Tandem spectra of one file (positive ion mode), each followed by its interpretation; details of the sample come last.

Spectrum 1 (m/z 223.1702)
VS, > 50 %: 223.1693 [C14H23O2+ (precursor)]
S, 20–50 %: 93.0704 [C7H9+]	111.0444 [C6H7O2+]
M, 5–20 %: 81.0705 [C6H9+]	95.0860 [C7H11+]	107.0860 [C8H11+]	109.1016 [C8H13+]	121.1014 [C9H13+]	125.0600 [C7H9O2+ (C7H14 lost)]	163.1482 [C12H19+ (C2H4O2 lost)]
Assignment: Composition C14H23O2+; not identified further. (p = 1.00). Retention 10.2 min.

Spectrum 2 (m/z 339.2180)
VS, > 50 %: 289.1797 [C18H25O3+ (CH6O2 lost)]	293.2838	306.2425	307.1900 [C18H27O4+ (CH4O lost)]
S, 20–50 %: 81.0705 [C6H9+]	83.0861 [C6H11+]	95.0860 [C7H11+]	107.0859 [C8H11+]	109.1015 [C8H13+]	121.1014 [C9H13+]
Assignment: Composition C19H31O5+; not identified further. (p = 1.00). Retention 10.3 min.

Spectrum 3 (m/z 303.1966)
VS, > 50 %: 303.1950 [C19H27O3+ (precursor)]
S, 20–50 %: 159.0805 [C11H11O+]	271.1693 [C18H23O2+ (CH4O lost)]
M, 5–20 %: 81.0705 [C6H9+]	95.0860 [C7H11+]	133.1013 [C10H13+]	147.0806 [C10H11O+]	161.0961 [C11H13O+]	273.1850 [C18H25O2+ (CH2O lost)]	301.1793
Assignment: Composition C19H27O3+; not identified further. (p = 0.99). Retention 10.3 min.

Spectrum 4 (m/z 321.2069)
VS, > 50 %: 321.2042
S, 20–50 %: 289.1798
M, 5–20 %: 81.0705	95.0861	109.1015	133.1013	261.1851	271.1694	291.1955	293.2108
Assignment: Not annotated. Retention 10.3 min.

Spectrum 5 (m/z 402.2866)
VS, > 50 %: 303.1952 [C19H27O3+ (C2H13NO3 lost)]	321.2059 [C19H29O4+ (C2H11NO2 lost)]
S, 20–50 %: 81.0705 [C6H9+]	95.0860 [C7H11+]	107.0859 [C8H11+]	109.1015 [C8H13+]	133.1012 [C10H13+]	293.2108 [C18H29O3+]	322.2093	384.3627
Assignment: Likely formula C21H36O6 ([M+NH4]+, ion C21H40NO6+). (p = 0.98). Retention 10.3 min.

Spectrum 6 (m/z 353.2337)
VS, > 50 %: 95.0860 [C7H11+]	109.1016 [C8H13+]	121.1015 [C9H13+]	149.0962 [C10H13O+]	171.1381 [C10H19O2+]	261.1852 [C17H25O2+ (C3H8O3 lost)]	275.2007 [C18H27O2+ (C2H6O3 lost)]	289.1797 [C18H25O3+ (C2H8O2 lost)]
S, 20–50 %: 81.0705 [C6H9+]	305.1747 [C18H25O4+ (C2H8O lost)]
Assignment: Composition C20H33O5+; not identified further. (p = 1.00). Retention 10.3 min.

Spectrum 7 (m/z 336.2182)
VS, > 50 %: 304.1905 [C18H26NO3+ (CH4O lost)]	336.2169 [C19H30NO4+ (precursor)]
S, 20–50 %: 286.1800 [C18H24NO2+ (CH6O2 lost)]
M, 5–20 %: 95.0860 [C7H11+]	258.1851 [C17H24NO+ (C2H6O3 lost)]	260.2010 [C17H26NO+ (C2H4O3 lost)]	276.1955 [C17H26NO2+ (C2H4O2 lost)]	303.1954	305.1940	305.2115
Assignment: Composition C19H30NO4+; not identified further. (p = 0.96). Retention 10.3 min.

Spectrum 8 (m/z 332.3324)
VS, > 50 %: 332.3310 [C23H42N+ (precursor)]
S, 20–50 %: 91.0548 [C7H7+]
M, 5–20 %: 58.0659 [C3H8N+]	240.2685 [C16H34N+ (C7H8 lost)]
W, ≤ 5 %: 83.0808	83.0840	92.0581	95.0859	241.2720	330.3157
Assignment: Composition C23H42N+; not identified further. Class: Benzene and substituted derivatives. (p = 1.00). Retention 10.3 min.

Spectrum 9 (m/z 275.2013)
VS, > 50 %: 275.2005 [C18H27O2+ (precursor)]
S, 20–50 %: 95.0860 [C7H11+]
M, 5–20 %: 93.0704 [C7H9+]	105.0703 [C8H9+]	119.0858 [C9H11+]	121.1014 [C9H13+]	133.1013 [C10H13+]	147.1169 [C11H15+]	159.1169 [C12H15+]	273.3258
Assignment: Composition C18H27O2+; not identified further. Class: Fatty Acyls. (p = 1.00). Retention 10.3 min.

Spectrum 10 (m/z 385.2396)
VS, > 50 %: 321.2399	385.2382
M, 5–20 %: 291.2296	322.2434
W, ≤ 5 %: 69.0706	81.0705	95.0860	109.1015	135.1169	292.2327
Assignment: Not annotated. Retention 10.4 min.

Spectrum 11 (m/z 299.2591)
VS, > 50 %: 299.2579 [C18H35O3+ (precursor)]
S, 20–50 %: 69.0706 [C5H9+]	81.0705 [C6H9+]	95.0860 [C7H11+]
M, 5–20 %: 55.0550 [C4H7+]	83.0861 [C6H11+]	97.1017 [C7H13+]	109.1016 [C8H13+]	133.1013 [C10H13+]	267.2319
Assignment: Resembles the [M+H-H2O]+ spectrum of FA 18:1;O2 (m/z 297.2424); the precursor differs by +H2. Ion formula C18H35O3+. The scaffold is a hypothesis. Retention 10.4 min.

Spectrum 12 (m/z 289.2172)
VS, > 50 %: 289.2160 [C19H29O2+ (precursor)]
S, 20–50 %: 119.0858 [C9H11+]	133.1012 [C10H13+]	147.1169 [C11H15+]
M, 5–20 %: 81.0705 [C6H9+]	93.0704 [C7H9+]	95.0860 [C7H11+]	105.0703 [C8H9+]	145.1012 [C11H13+]	159.1169 [C12H15+]
Assignment: Composition C19H29O2+; not identified further. (p = 1.00). Retention 10.4 min.

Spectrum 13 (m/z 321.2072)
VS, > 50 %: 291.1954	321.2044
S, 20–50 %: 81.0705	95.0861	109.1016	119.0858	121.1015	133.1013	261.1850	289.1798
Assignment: No annotation. Retention 10.4 min.

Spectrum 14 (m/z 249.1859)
VS, > 50 %: 249.1848 [C16H25O2+ (precursor)]
S, 20–50 %: 95.0860 [C7H11+]	109.1015 [C8H13+]	133.1013 [C10H13+]	207.1381 [C13H19O2+ (C3H6 lost)]
M, 5–20 %: 57.0706 [C4H9+]	81.0705 [C6H9+]	121.1014 [C9H13+]	147.1169 [C11H15+]	247.1692
Assignment: Composition C16H25O2+; not identified further. May be an in-source fragment. (p = 1.00). Retention 10.4 min.

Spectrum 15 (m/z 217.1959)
VS, > 50 %: 217.1952 [C16H25+ (precursor)]
S, 20–50 %: 133.1013 [C10H13+ (C6H12 lost)]
M, 5–20 %: 95.0860 [C7H11+]	105.0703 [C8H9+]	119.0858 [C9H11+ (C7H14 lost)]	121.1014 [C9H13+ (C7H12 lost)]	135.1169 [C10H15+ (C6H10 lost)]	147.1169 [C11H15+ (C5H10 lost)]	161.1325 [C12H17+ (C4H8 lost)]	175.1483 [C13H19+ (C3H6 lost)]
Assignment: Composition C16H25+; not identified further. (p = 1.00). Retention 10.4 min.

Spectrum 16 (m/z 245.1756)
VS, > 50 %: 149.1326 [C11H17+ (C2H8O4 lost)]	167.1431 [C11H19O+ (C2H6O3 lost)]	245.1750 [C13H25O4+ (precursor)]
S, 20–50 %: 83.0861 [C6H11+]	93.0704 [C7H9+]	159.1169 [C12H15+ (CH10O4 lost)]
M, 5–20 %: 69.0706 [C5H9+]	81.0705 [C6H9+]	95.0860 [C7H11+]	177.1274 [C12H17O+ (CH8O3 lost)]
Assignment: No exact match. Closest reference: Dodecanedioic acid, O=C(O)CCCCCCCCCCC(=O)O ([M+H]+ 231.1591), shifted by +14.0157 (+CH2). That gives C13H24O4 ([M+H]+). Most simply one more CH2 (methylated form or homolog), position undetermined. Retention 10.4 min.

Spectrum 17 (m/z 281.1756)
VS, > 50 %: 249.1485 [C15H21O3+ (CH4O lost)]
S, 20–50 %: 207.1381 [C13H19O2+ (C3H6O2 lost)]	281.1744 [C16H25O4+ (precursor)]
M, 5–20 %: 57.0706 [C4H9+]	165.0911 [C10H13O2+]	250.1519
W, ≤ 5 %: 165.1274 [C11H17O+]	208.1413	249.1835	263.2008
Assignment: Composition C16H25O4+; not identified further. (p = 1.00). Retention 10.4 min.

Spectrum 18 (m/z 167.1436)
VS, > 50 %: 149.1325 [C11H17+ (H2O lost)]	167.1431 [C11H19O+ (precursor)]
S, 20–50 %: 83.0861 [C6H11+ (C5H8O lost)]	107.0859 [C8H11+ (C3H8O lost)]
M, 5–20 %: 69.0705 [C5H9+ (C6H10O lost)]	81.0705 [C6H9+ (C5H10O lost)]	93.0704 [C7H9+ (C4H10O lost)]	95.0860 [C7H11+ (C4H8O lost)]	121.1014 [C9H13+ (C2H6O lost)]	165.1275
Assignment: Composition C11H19O+; not identified further. (p = 1.00) May be an in-source fragment of scan 16. Retention 10.4 min.

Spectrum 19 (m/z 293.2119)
VS, > 50 %: 293.2108 [C18H29O3+ (precursor)]
S, 20–50 %: 81.0705 [C6H9+]	95.0861 [C7H11+]	109.1016 [C8H13+]	121.1015 [C9H13+]	137.0962 [C9H13O+]	151.1119 [C10H15O+]
M, 5–20 %: 67.0549 [C5H7+]	93.0704 [C7H9+]	275.2008 [C18H27O2+ (H2O lost)]
Assignment: Composition C18H29O3+; not identified further. Class: Fatty Acyls. (p = 1.00). Retention 10.4 min.

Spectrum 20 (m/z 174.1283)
VS, > 50 %: 174.1279 [C12H16N+ (precursor)]
M, 5–20 %: 131.0856 [C10H11+ (C2H5N lost)]	132.0809 [C9H10N+ (C3H6 lost)]	145.1013 [C11H13+ (CH3N lost)]	146.0966 [C10H12N+ (C2H4 lost)]
W, ≤ 5 %: 118.0654 [C8H8N+ (C4H8 lost)]	119.0858 [C9H11+ (C3H5N lost)]	133.1013 [C10H13+ (C2H3N lost)]	147.1170 [C11H15+ (HCN lost)]	159.1045 [C11H13N+•]
Assignment: Composition C12H16N+; not identified further. (p = 0.99). Retention 10.4 min.

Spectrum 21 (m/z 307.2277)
VS, > 50 %: 307.2260 [C19H31O3+ (precursor)]
S, 20–50 %: 81.0705 [C6H9+]	95.0861 [C7H11+]	109.1016 [C8H13+]	119.0858 [C9H11+]	133.1013 [C10H13+]	151.1119 [C10H15O+]	273.1851 [C18H25O2+ (CH6O lost)]	274.1897	275.2009 [C18H27O2+ (CH4O lost)]
Assignment: Composition C19H31O3+; not identified further. (p = 1.00). Retention 10.4 min.

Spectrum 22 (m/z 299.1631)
VS, > 50 %: 57.0707 [C4H9+]	199.0732 [C6H16O5P+]	299.1623 [C12H28O6P+ (precursor)]
S, 20–50 %: 55.0550 [C4H7+]	83.0862 [C6H11+]	101.0966 [C6H13O+]
M, 5–20 %: 95.0861	143.0106 [C2H8O5P+]	249.1852	285.2062
Assignment: Formula C12H27O6P, ion [M+H]+. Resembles Bis(2-butoxyethyl) hydrogen phosphate (CCCCOCCOP(=O)(O)OCCOCCCC) but not peak for peak; possibly an isomer. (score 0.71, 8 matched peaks). Retention 10.5 min.

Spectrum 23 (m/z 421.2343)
VS, > 50 %: 421.2323 [C18H39NaO7P+ (precursor)]
S, 20–50 %: 146.9819 [C2H5NaO4P+]	321.1438 [C12H27NaO6P+]
M, 5–20 %: 221.0551 [C6H15NaO5P+]
W, ≤ 5 %: 69.0706 [C5H9+]	81.0705 [C6H9+]	109.1017 [C8H13+]	203.0444 [C6H13NaO4P+]	322.1473	419.2400
Assignment: Likely formula C18H39O7P ([M+Na]+, ion C18H39NaO7P+). Class: Organic phosphoric acids and derivatives. (p = 0.97). Retention 10.5 min.
Ranked candidates for C18H39O7P [M+Na]+: Tri(butoxyethyl)phosphate, CCCCOCCOP(=O)(OCCOCCCC)OCCOCCCC 0.17; not listed 0.83

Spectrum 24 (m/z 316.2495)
VS, > 50 %: 285.2061 [C16H29O4+ (CH5N lost)]
S, 20–50 %: 81.0705 [C6H9+]	95.0861 [C7H11+]	121.1015 [C9H13+]	130.1593	249.1850 [C16H25O2+ (CH9NO2 lost)]	267.1954 [C16H27O3+ (CH7NO lost)]	282.2428	296.3315
M, 5–20 %: 93.0705 [C7H9+]
Assignment: Composition C17H34NO4+; not identified further. (p = 1.00). Retention 10.5 min.

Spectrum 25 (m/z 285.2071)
VS, > 50 %: 209.1901 [C14H25O+ (C2H4O3 lost)]
S, 20–50 %: 57.0706 [C4H9+]	85.0654 [C5H9O+]	95.0860 [C7H11+]	109.1016 [C8H13+]	135.1169 [C10H15+]	255.1955 [C15H27O3+ (CH2O lost)]	285.2057 [C16H29O4+ (precursor)]
M, 5–20 %: 191.1795 [C14H23+ (C2H6O4 lost)]	210.1935
Assignment: Composition C16H29O4+; not identified further. (p = 1.00) Co-elutes with scan 24, which gives this ion as a fragment: possibly formed in the source. Retention 10.5 min.

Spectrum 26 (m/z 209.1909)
VS, > 50 %: 57.0706 [C4H9+]	85.0654 [C5H9O+]	209.1901 [C14H25O+ (precursor)]
S, 20–50 %: 83.0498 [C5H7O+]	95.0860 [C7H11+]	109.1016 [C8H13+]	135.1169 [C10H15+ (C4H10O lost)]
M, 5–20 %: 81.0705 [C6H9+]	97.0653 [C6H9O+]	191.1796 [C14H23+ (H2O lost)]
Assignment: Composition C14H25O+; not identified further. (p = 1.00). Retention 10.5 min.

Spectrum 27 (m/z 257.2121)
VS, > 50 %: 95.0861 [C7H11+]	109.1016 [C8H13+]	179.1796 [C13H23+ (C2H6O3 lost)]	243.1956 [C14H27O3+ (CH2 lost)]
S, 20–50 %: 81.0705 [C6H9+]	83.0862 [C6H11+]	123.1171 [C9H15+]	189.1640 [C14H21+ (CH8O3 lost)]	197.1328	229.1590
Assignment: Likely formula C15H28O3 ([M+H]+, ion C15H29O3+). (p = 0.93). Retention 10.5 min.

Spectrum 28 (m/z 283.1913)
VS, > 50 %: 111.0444 [C6H7O2+]	209.1901 [C14H25O+ (C2H2O3 lost)]	265.1800 [C16H25O3+ (H2O lost)]	283.1902 [C16H27O4+ (precursor)]
S, 20–50 %: 81.0705 [C6H9+]	95.0860 [C7H11+]	109.1016 [C8H13+]	121.1015 [C9H13+]	237.1850 [C15H25O2+ (CH2O2 lost)]	249.1851
Assignment: Composition C16H27O4+; not identified further. (p = 1.00). Retention 10.5 min.

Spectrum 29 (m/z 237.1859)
VS, > 50 %: 237.1850 [C15H25O2+ (precursor)]
S, 20–50 %: 95.0861 [C7H11+]	111.0444 [C6H7O2+]
M, 5–20 %: 81.0706 [C6H9+]	93.0704 [C7H9+]	107.0860 [C8H11+]	109.1016 [C8H13+]	121.1015 [C9H13+]	125.0600 [C7H9O2+]	177.1640 [C13H21+ (C2H4O2 lost)]
Assignment: Composition C15H25O2+; not identified further. (p = 1.00) May be an in-source fragment of scan 28. Retention 10.5 min.

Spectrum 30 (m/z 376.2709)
VS, > 50 %: 203.1279 [C10H19O4+]
S, 20–50 %: 97.1017 [C7H13+]	125.0964 [C8H13O+]	185.1174 [C10H17O3+]
M, 5–20 %: 107.0860 [C8H11+]	135.0806 [C9H11O+]	153.0911 [C9H13O2+]	157.1225 [C9H17O2+]	204.1313	345.2270 [C18H33O6+ (CH5N lost)]
Assignment: Composition C19H38NO6+; not identified further. Class: Fatty Acyls. (p = 1.00). Retention 10.6 min.

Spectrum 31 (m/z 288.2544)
VS, > 50 %: 95.0861 [C7H11+]	109.1016 [C8H13+]	123.1171 [C9H15+]	193.1953 [C14H25+ (C2H9NO3 lost)]
S, 20–50 %: 81.0705 [C6H9+]	97.1017 [C7H13+]	119.0858 [C9H11+]	133.1013 [C10H13+]	145.1013 [C11H13+]	159.1170
Assignment: Likely formula C16H30O3 ([M+NH4]+, ion C16H34NO3+). (p = 0.91). Retention 10.6 min.

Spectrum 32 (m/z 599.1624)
VS, > 50 %: 251.0467 [C12H12O4P+]	291.0780
M, 5–20 %: 57.0343 [C3H5O+]	252.0501	263.0468 [C13H12O4P+]	292.0815	349.1196
W, ≤ 5 %: 99.0809	175.0155	413.2440
Assignment: Likely formula C30H32O9P2 ([M+H]+, ion C30H33O9P2+). Class: Organic phosphoric acids and derivatives. (p = 0.97). Retention 10.6 min.
Ranked candidates for C30H32O9P2 [M+H]+: CC(COP(=O)(Oc1ccccc1)Oc1ccccc1)OC(C)COP(=O)(Oc1ccccc1)Oc1ccccc1 0.11; O=P(OCCCOCCCOP(=O)(Oc1ccccc1)Oc1ccccc1)(Oc1ccccc1)Oc1ccccc1 (in silico) 0.06; CC(COCC(C)OP(=O)(Oc1ccccc1)Oc1ccccc1)OP(=O)(Oc1ccccc1)Oc1ccccc1 (in silico) 0.04; not listed 0.79

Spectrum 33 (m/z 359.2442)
VS, > 50 %: 97.1017 [C7H13+]	125.0963 [C8H13O+]	203.1279 [C10H19O4+]
S, 20–50 %: 81.0705 [C6H9+]	83.0861 [C6H11+]	95.0860 [C7H11+]	107.0860 [C8H11+]	109.1016 [C8H13+]	189.1123 [C9H17O4+]	279.1955 [C17H27O3+ (C2H8O3 lost)]
Assignment: Likely formula C19H34O6 ([M+H]+, ion C19H35O6+). (p = 0.94). Retention 10.6 min.

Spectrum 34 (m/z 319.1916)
VS, > 50 %: 287.1641 [C18H23O3+ (CH4O lost)]	319.1900 [C19H27O4+ (precursor)]
S, 20–50 %: 81.0705 [C6H9+]	109.0652 [C7H9O+]	163.0754 [C10H11O2+]	177.0911 [C11H13O2+]	259.1693 [C17H23O2+ (C2H4O2 lost)]
M, 5–20 %: 95.0860 [C7H11+]	123.0807 [C8H11O+]	288.1677
Assignment: Composition C19H27O4+; not identified further. (p = 0.99). Retention 10.6 min.

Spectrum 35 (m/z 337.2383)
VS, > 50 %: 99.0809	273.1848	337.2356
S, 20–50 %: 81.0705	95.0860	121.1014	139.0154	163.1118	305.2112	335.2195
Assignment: Unknown. Retention 10.6 min.

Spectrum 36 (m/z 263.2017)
VS, > 50 %: 263.2005 [C17H27O2+ (precursor)]
S, 20–50 %: 235.2057 [C16H27O+ (CO lost)]
M, 5–20 %: 81.0705 [C6H9+]	95.0860 [C7H11+]	107.0859 [C8H11+]	109.1016 [C8H13+]	121.1014 [C9H13+]	135.1170 [C10H15+]	217.1952 [C16H25+ (CH2O2 lost)]	245.1900 [C17H25O+ (H2O lost)]
Assignment: Composition C17H27O2+; not identified further. (p = 1.00). Retention 10.6 min.

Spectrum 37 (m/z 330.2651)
VS, > 50 %: 263.2006 [C17H27O2+ (CH9NO2 lost)]
S, 20–50 %: 95.0860 [C7H11+]	281.2113 [C17H29O3+ (CH7NO lost)]
M, 5–20 %: 81.0705 [C6H9+]	107.0859 [C8H11+]	109.1016 [C8H13+]	121.1015 [C9H13+]	133.1013 [C10H13+]	235.2057 [C16H27O+ (C2H9NO3 lost)]	264.2041
Assignment: Composition C18H36NO4+; not identified further. (p = 1.00). Retention 10.6 min.

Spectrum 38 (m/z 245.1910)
VS, > 50 %: 245.1900 [C17H25O+ (precursor)]
M, 5–20 %: 119.0858 [C9H11+]	124.0872	133.1013 [C10H13+]	145.1013 [C11H13+]	159.1169 [C12H15+ (C5H10O lost)]	161.0961 [C11H13O+ (C6H12 lost)]	171.1169 [C13H15+ (C4H10O lost)]	185.1326 [C14H17+ (C3H8O lost)]	227.1795 [C17H23+ (H2O lost)]
Assignment: Composition C17H25O+; not identified further. (p = 1.00). Retention 10.6 min.

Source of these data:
Listed for the study as a whole: Synechococcus, environmental samples
Mass spectrometer: Q Exactive HF-X
Study design: Interlaboratory comparison of LC-MS analysis of marine dissolved organic matter and algal extracts. Runs are replicate injections of DOM samples and blanks from one lab in positive mode.
Preparation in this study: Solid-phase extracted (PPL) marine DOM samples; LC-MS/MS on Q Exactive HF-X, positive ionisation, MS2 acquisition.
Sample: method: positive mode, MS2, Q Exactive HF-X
Data set: DOM Interlab-LCMS 2021 - lab 18
